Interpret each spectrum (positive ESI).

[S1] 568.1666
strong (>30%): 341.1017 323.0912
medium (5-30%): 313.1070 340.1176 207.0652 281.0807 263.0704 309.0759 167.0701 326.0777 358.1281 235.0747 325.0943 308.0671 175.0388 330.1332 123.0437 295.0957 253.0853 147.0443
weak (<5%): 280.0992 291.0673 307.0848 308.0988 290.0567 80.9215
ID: The ion is best explained as C25H30NO14+. Eluted at 2.8 min.

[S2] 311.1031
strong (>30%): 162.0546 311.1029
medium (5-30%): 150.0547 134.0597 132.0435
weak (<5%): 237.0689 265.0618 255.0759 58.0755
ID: C17H15N2O4+; most likely C17H14N2O4 as [M+H]+. No structure assigned. Eluted at 3.7 min.

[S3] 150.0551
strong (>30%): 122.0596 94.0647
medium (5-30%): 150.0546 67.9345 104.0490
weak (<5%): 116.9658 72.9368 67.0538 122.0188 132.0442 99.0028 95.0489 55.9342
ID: Ion formula C8H8NO2+; adduct and structure open. Eluted at 3.6 min.

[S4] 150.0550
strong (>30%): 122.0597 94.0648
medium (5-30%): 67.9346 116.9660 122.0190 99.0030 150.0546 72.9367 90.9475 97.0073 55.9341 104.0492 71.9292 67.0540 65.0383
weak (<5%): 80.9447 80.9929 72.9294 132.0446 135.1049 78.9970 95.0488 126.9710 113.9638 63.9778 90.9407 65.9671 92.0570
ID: Ion formula C8H8NO2+; adduct and structure open. Eluted at 3.1 min.

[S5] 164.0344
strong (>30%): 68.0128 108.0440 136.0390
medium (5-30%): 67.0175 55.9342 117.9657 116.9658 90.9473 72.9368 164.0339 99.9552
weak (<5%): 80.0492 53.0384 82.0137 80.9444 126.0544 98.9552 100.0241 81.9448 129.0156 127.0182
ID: Ion formula C8H6NO3+; adduct and structure open. Eluted at 3.0 min.

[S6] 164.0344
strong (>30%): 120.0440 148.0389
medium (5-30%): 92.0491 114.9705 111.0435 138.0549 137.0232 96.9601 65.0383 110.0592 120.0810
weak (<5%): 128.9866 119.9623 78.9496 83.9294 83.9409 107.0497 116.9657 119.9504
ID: Ion formula C8H6NO3+; adduct and structure open. Eluted at 3.0 min.

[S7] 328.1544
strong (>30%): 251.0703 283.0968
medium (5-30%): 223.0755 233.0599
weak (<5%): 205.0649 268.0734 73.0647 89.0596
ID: Ion formula C19H22NO4+; adduct and structure open. Eluted at 3.2 min.

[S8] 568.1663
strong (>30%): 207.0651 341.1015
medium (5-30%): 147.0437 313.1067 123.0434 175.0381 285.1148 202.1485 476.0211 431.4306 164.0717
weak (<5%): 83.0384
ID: Ion formula probably C25H30NO14+. Eluted at 3.1 min.

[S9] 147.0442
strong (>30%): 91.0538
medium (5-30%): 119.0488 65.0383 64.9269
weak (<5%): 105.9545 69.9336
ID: Ion formula C9H7O2+; adduct and structure open. Possibly formed in the source. Eluted at 2.8 min.

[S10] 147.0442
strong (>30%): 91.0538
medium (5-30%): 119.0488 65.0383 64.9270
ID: Ion formula C9H7O2+; adduct and structure open. Eluted at 3.8 min.

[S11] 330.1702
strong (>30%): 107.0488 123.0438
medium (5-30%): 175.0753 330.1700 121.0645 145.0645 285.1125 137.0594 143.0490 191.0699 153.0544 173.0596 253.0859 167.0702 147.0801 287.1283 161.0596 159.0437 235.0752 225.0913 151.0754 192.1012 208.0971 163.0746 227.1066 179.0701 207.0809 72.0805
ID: Ion formula C19H24NO4+; adduct and structure open. Eluted at 3.0 min.

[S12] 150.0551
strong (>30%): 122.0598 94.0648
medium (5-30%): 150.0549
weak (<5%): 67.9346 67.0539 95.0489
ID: Ion formula C8H8NO2+; adduct and structure open. Eluted at 3.6 min.

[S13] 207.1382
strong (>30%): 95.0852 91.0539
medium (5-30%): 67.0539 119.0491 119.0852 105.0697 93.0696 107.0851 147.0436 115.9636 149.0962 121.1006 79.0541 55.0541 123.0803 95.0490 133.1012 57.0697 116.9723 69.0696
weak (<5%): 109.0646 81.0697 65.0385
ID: Ion formula C13H19O2+; adduct and structure open. Eluted at 3.7 min.

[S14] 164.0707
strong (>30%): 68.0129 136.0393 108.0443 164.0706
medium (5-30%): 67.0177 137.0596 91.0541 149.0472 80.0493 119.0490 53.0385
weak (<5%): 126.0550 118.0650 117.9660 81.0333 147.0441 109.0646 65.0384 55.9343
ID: Ion formula C9H10NO2+; adduct and structure open. Eluted at 3.1 min.

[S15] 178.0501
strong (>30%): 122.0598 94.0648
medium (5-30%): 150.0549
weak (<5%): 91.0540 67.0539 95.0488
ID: Ion formula C9H8NO3+; adduct and structure open. Eluted at 3.1 min.

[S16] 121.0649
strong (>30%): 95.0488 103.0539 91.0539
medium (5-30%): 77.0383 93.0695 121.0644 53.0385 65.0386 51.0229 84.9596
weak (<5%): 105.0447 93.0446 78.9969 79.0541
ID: Ion formula C8H9O+; adduct and structure open. Possibly formed in the source. Eluted at 2.9 min.

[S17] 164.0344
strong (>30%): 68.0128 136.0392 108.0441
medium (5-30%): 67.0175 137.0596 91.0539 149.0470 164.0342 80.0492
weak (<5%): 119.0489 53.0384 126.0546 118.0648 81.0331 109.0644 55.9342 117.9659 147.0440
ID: Ion formula C8H6NO3+; adduct and structure open. Eluted at 3.1 min.

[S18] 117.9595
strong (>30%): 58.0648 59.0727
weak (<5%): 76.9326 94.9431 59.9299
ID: Not annotated. Eluted at 3.7 min.

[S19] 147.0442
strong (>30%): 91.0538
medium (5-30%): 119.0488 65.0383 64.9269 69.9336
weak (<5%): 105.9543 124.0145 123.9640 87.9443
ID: Ion formula C9H7O2+; adduct and structure open. Eluted at 2.9 min.

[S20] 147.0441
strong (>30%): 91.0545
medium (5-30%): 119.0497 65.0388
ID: Ion formula C9H7O2+; adduct and structure open. Eluted at 3.1 min.

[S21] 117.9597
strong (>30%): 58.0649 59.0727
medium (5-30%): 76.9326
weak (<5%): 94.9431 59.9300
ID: Not annotated. Eluted at 3.3 min.

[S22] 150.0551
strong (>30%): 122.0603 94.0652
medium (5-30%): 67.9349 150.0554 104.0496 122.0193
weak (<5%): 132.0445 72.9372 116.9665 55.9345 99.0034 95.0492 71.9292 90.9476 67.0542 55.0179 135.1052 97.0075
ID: Ion formula C8H8NO2+; adduct and structure open. Eluted at 3.8 min.

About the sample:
Organism or sample type: Piper fimbriulatum
Preparation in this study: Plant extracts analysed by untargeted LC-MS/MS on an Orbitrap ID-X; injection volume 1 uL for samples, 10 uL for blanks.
Method: Orbitrap ID-X, LC-MS/MS
Project: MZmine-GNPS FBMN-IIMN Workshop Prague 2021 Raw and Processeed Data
